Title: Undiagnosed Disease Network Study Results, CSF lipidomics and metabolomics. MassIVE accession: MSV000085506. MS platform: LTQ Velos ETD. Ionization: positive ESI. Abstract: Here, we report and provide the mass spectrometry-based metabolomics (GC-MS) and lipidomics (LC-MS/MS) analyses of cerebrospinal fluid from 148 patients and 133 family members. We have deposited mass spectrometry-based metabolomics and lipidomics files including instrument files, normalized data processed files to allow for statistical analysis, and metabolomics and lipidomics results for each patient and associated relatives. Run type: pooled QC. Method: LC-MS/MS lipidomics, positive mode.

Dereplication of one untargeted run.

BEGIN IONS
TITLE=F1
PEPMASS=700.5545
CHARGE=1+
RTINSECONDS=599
97.101 79 C7H13+
111.117 52 C8H15+
117.091 113 C6H13O2+
133.086 999 C6H13O3+
177.112 274 C8H17O4+
END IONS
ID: Ion C36H78NO11+, likely [M+NH4]+ of C36H74O11; structure open. Class: Organooxygen compounds. (p = 0.99).
Chance of each structure for C36H74O11 [M+NH4]+: CCCCCCCCCCCCCCCCOCCOCCOCCOCCOCCOCCOCCOCCOCCOCCO, p=0.50 | other, p=0.50

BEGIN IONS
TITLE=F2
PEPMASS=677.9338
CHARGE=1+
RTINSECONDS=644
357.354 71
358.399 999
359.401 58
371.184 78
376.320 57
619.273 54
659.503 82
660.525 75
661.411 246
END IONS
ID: Not annotated.

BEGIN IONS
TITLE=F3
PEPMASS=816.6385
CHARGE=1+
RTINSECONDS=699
97.101 75 C7H13+
111.117 66 C8H15+
117.091 123 C6H13O2+
131.070 57 C6H11O3+
133.086 999 C6H13O3+
177.112 262 C8H17O4+
END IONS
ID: Ion C42H90NO13+, likely [M+NH4]+ of C42H86O13; structure open. Class: Organooxygen compounds. (p = 0.93).
Chance of each structure for C42H86O13 [M+NH4]+: CCCCCCCCCCCCCCCCCCOCCOCCOCCOCCOCCOCCOCCOCCOCCOCCOCCOCCO, p=0.49 | other, p=0.51

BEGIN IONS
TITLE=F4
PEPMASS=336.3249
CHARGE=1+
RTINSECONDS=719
95.085 170 C7H11+
97.101 116 C7H13+
109.101 173 C8H13+
111.117 83 C8H15+
114.091 67 C6H12NO+
121.101 83 C9H13+
123.117 119 C9H15+
128.107 89 C7H14NO+
135.117 94 C10H15+
137.132 76 C10H17+ (loss of C12H25NO)
142.123 80 C8H16NO+ (loss of C14H26)
147.117 61 C11H15+ (loss of C11H27NO)
149.132 82 C11H17+ (loss of C11H25NO)
151.148 60 C11H19+ (loss of C11H23NO)
156.138 66 C9H18NO+ (loss of C13H24)
161.132 62 C12H17+ (loss of C10H25NO)
170.154 66 C10H20NO+ (loss of C12H22)
175.148 65 C13H19+ (loss of C9H23NO)
240.232 66 C15H30NO+ (loss of C7H12)
301.289 503 C22H37+ (loss of H2O + NH3)
319.299 999 C22H39O+ (loss of NH3)
336.325 870 C22H42NO+ (precursor)
END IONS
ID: The ion is C22H42NO+. (p = 0.99)

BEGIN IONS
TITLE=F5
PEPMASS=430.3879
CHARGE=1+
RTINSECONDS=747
156.138 120 C9H18NO+
174.149 739 C9H20NO2+
297.278 685 C19H37O2+ (loss of C6H15NO2)
412.378 53 C25H50NO3+ (loss of H2O)
430.388 999 C25H52NO4+ (precursor)
END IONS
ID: Ion C25H52NO4+, likely [M+H]+ of C25H51NO4; structure open. Class: Fatty Acyls. (p = 0.98).
Chance of each structure for C25H51NO4 [M+H]+: CCCCCCCCCCCCCCCC(=O)OC(C)CN(CC(C)O)CC(C)O (in silico), p=0.17 | other, p=0.83

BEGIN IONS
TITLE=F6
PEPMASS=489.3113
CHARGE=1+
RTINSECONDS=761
321.124 190 C17H22O4P+ (loss of C12H24)
377.187 999 C21H30O4P+ (loss of C8H16)
433.250 287 C25H38O4P+ (loss of C4H8)
END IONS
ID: Ion C29H46O4P+, likely [M+H]+ of C29H45O4P; structure open. (p = 0.92).
Chance of each structure for C29H45O4P [M+H]+: bis(2,4-ditert-butylphenyl) methyl phosphate, COP(=O)(Oc1ccc(C(C)(C)C)cc1C(C)(C)C)Oc1ccc(C(C)(C)C)cc1C(C)(C)C, p=0.37 | other, p=0.63

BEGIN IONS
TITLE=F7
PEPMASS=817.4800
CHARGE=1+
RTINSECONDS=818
283.019 999 C6H13NaO9P+
535.471 282 C34H63O4+
557.453 56
817.482 108 C40H75NaO13P+ (precursor)
END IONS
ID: Ion C40H75NaO13P+, likely [M+Na]+ of C40H75O13P; structure open. Class: Glycerophospholipids. (p = 0.98)

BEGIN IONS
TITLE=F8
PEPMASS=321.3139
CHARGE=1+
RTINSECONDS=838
95.085 91 C7H11+
97.065 12 C6H9O+
97.101 105 C7H13+
107.085 14 C8H11+
109.101 83 C8H13+
111.080 22 C7H11O+
111.117 79 C8H15+
121.101 36 C9H13+
123.117 56 C9H15+ (loss of C13H26O)
125.096 11 C8H13O+ (loss of C14H28)
125.132 30 C9H17+ (loss of C13H24O)
135.117 55 C10H15+ (loss of C12H26O)
137.132 30 C10H17+ (loss of C12H24O)
149.133 40 C11H17+ (loss of C11H24O)
151.148 15 C11H19+ (loss of C11H22O)
163.148 25 C12H19+ (loss of C10H22O)
165.164 11 C12H21+ (loss of C10H20O)
177.163 19 C13H21+ (loss of C9H20O)
219.211 11 C16H27+ (loss of C6H14O)
233.226 12 C17H29+ (loss of C5H12O)
303.304 193 C22H39+ (loss of H2O)
321.315 999 C22H41O+ (precursor)
END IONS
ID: Level 3: related to the [M+H-H2O]+ ion of Lactobacillic acid, CCCCCCC1CC1CCCCCCCCCC(=O)O, with +C3H6 (+42.0470 Da). (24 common, 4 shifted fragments) That gives C22H41O+.

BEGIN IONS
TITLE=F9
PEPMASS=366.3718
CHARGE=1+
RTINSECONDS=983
95.085 112 C7H11+
97.101 172 C7H13+
100.075 63 C5H10NO+
109.101 108 C8H13+
111.117 129 C8H15+
114.091 109 C6H12NO+
121.101 80 C9H13+
123.117 71 C9H15+
125.096 66 C8H13O+
128.107 106 C7H14NO+
135.117 123 C10H15+
139.112 61 C9H15O+
142.123 91 C8H16NO+
149.132 112 C11H17+
156.138 61 C9H18NO+
163.148 82 C12H19+
170.154 58 C10H20NO+ (loss of C14H28)
177.163 56 C13H21+ (loss of C11H27NO)
184.169 65 C11H22NO+ (loss of C13H26)
331.336 324 C24H43+ (loss of H2O + NH3)
349.346 376 C24H45O+ (loss of NH3)
366.372 999 C24H48NO+ (precursor)
END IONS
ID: Ion C24H48NO+, likely [M+H]+ of C24H47NO; structure open. Class: Fatty Acyls. (p = 0.98)

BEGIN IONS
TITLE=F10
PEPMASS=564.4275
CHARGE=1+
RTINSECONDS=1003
102.985 225 C3H3O2S+
120.995 999 C3H5O3S+
193.016 207 C6H9O5S+
END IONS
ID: The ion is C30H62NO6S+. (p = 0.92)

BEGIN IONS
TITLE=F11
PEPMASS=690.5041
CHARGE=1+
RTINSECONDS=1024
95.085 41 C7H11+
120.966 270
184.073 990 C5H15NO4P+
185.077 147
225.221 63 C15H29O+
272.297 71
419.212 55
448.281 46 C22H43NO6P+
466.280 100
570.547 999
592.528 561 C37H70NO4+ (loss of H3PO4)
690.505 76 C37H73NO8P+ (precursor)
END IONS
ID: Lipid: PC 29:1 (C37H72NO8P, [M+H]+). Sum composition; the individual chains are not resolved.

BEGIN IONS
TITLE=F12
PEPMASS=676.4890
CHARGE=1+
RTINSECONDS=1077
95.085 73 C7H11+
97.101 41 C7H13+
109.101 82 C8H13+
121.101 51 C9H13+
135.117 48 C10H15+
191.179 48 C14H23+
209.190 109 C14H25O+
252.232 58 C16H30NO+
253.252 66 C17H33O+
283.227 44 C17H31O3+
535.472 993 C34H63O4+ (loss of C2H8NO4P)
536.475 999
END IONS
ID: Level 3: PE 31:1 | C36H70NO8P | [M+H]+.

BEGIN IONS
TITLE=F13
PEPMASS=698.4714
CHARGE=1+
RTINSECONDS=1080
120.966 496
145.998 44 C2H6NNaO3P+
164.008 951 C2H8NNaO4P+
385.175 88 C17H31NaO6P+
535.471 999 C34H63O4+ (loss of C2H7NNaO4P)
557.453 957 C34H62NaO4+ (loss of C2H8NO4P)
655.430 265 C34H65NaO8P+ (loss of C2H5N)
698.472 66 C36H70NNaO8P+ (precursor)
END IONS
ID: Ion C36H70NNaO8P+, likely [M+Na]+ of C36H70NO8P; structure open. Class: Glycerophospholipids. (p = 0.99)

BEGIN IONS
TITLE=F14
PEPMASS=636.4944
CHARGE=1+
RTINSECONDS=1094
104.107 448 C5H14NO+
184.073 999 C5H15NO4P+
618.485 118
636.495 308 C34H71NO7P+ (precursor)
END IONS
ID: C34H70NO7P, seen as [M+H]+: LPC 26:0. Compound class: lysophosphatidylcholine.

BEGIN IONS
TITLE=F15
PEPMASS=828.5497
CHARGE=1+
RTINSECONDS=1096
146.982 340 C2H5NaO4P+
623.503 200 C41H67O4+
645.485 999
769.477 174 C43H71NaO8P+ (loss of C3H9N)
END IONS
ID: Ion C46H80NNaO8P+, likely [M+Na]+ of C46H80NO8P; structure open. Class: Glycerophospholipids. (p = 0.98)

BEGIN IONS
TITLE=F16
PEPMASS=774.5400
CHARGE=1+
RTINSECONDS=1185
93.069 42 C7H9+
146.982 178
184.073 213 C5H15NO4P+
292.299 70 C20H38N+
385.273 999 C25H37O3+
390.276 218 C20H41NO4P+
569.540 97
591.522 201 C37H69NO4+•
715.513 136
END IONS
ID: The ion is C45H77NO7P+. Class: Glycerophospholipids. (p = 1.00)

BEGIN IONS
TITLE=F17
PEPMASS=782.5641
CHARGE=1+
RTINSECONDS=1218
146.982 999 C2H5NaO4P+
467.253 60 C23H41NaO6P+
577.518 545 C37H69O4+
599.500 804
723.493 300 C39H73NaO8P+ (loss of C3H9N)
782.566 125 C42H82NNaO8P+ (precursor)
END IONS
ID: [M+Na]+ of PC 34:1, C42H82NO8P. (p = 0.97)

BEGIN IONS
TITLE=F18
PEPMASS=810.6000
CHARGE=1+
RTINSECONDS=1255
146.982 112
184.073 999 C5H15NO4P+
185.077 40
264.268 55 C18H34N+
626.519 111
627.523 82
750.512 62
751.516 57
810.590 48 C46H85NO8P+ (precursor)
END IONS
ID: Ion C46H85NO8P+, likely [M+H]+ of C46H84NO8P; structure open. Class: Glycerophospholipids. (p = 0.99)

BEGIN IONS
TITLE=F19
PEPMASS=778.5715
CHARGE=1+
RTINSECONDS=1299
91.054 67 C7H7+
93.069 58 C7H9+
95.085 73 C7H11+
97.101 41 C7H13+
99.117 45 C7H15+
105.070 45 C8H9+
107.085 43 C8H11+
109.101 40 C8H13+
117.070 44 C9H9+
119.085 64 C9H11+
121.100 42 C9H13+
131.085 74 C10H11+
133.101 45 C10H13+
145.101 42 C11H13+
147.116 47 C11H15+
354.278 316 C24H36NO+
369.278 41 C25H37O2+
387.287 68 C25H39O3+
389.304 111 C25H41O3+
425.300 44 C21H46O6P+
637.554 999 C43H73O3+ (loss of C2H8NO4P)
778.562 109
END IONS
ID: Ion C45H81NO7P+, likely [M+H]+ of C45H80NO7P; structure open. Class: Glycerophospholipids. (p = 0.99)

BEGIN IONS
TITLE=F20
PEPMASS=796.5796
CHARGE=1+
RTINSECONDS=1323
91.054 48 C7H7+
95.085 76 C7H11+
105.070 43 C8H9+
109.101 57 C8H13+
119.085 57 C9H11+
133.101 48 C10H13+
184.073 322 C5H15NO4P+
203.179 64 C15H23+
267.268 41 C18H35O+
341.304 63 C21H41O3+
358.310 61 C24H40NO+
655.566 999 C43H75O4+ (loss of C2H8NO4P)
796.573 445
END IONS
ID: The ion is C45H83NO8P+. Class: Glycerophospholipids. (p = 0.99)

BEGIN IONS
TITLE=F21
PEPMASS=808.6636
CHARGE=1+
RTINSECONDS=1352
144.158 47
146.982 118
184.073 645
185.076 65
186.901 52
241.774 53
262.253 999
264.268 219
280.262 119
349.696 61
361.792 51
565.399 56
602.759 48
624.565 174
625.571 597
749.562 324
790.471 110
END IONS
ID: Unassigned.

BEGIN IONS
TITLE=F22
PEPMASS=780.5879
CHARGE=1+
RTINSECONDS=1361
95.085 42 C7H11+
121.101 47 C9H13+
294.315 100 C20H40N+
389.304 999 C25H41O3+
392.291 183 C20H43NO4P+
END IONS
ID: The ion is C45H83NO7P+. Class: Glycerophospholipids. (p = 1.00)

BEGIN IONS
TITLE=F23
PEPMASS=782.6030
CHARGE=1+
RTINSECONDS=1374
95.085 46 C7H11+
99.117 47 C7H15+
146.981 44
184.073 195 C5H15NO4P+
198.089 57 C6H17NO4P+
212.104 69 C7H19NO4P+
358.310 253 C24H40NO+
373.310 45 C25H41O2+
641.586 999 C43H77O3+ (loss of C2H8NO4P)
END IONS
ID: The ion is C45H85NO7P+. Class: Glycerophospholipids. (p = 1.00)

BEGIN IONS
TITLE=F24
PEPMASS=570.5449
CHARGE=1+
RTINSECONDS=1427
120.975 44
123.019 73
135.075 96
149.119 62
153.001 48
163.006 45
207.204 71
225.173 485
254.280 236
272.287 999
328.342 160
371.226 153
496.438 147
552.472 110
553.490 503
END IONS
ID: No confident match or formula.

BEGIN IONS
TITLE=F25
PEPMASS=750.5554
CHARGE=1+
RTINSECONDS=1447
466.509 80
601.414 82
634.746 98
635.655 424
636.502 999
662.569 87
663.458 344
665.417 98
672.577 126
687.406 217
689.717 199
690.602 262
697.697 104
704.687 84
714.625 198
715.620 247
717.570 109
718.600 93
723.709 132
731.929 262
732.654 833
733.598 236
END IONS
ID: Not annotated.
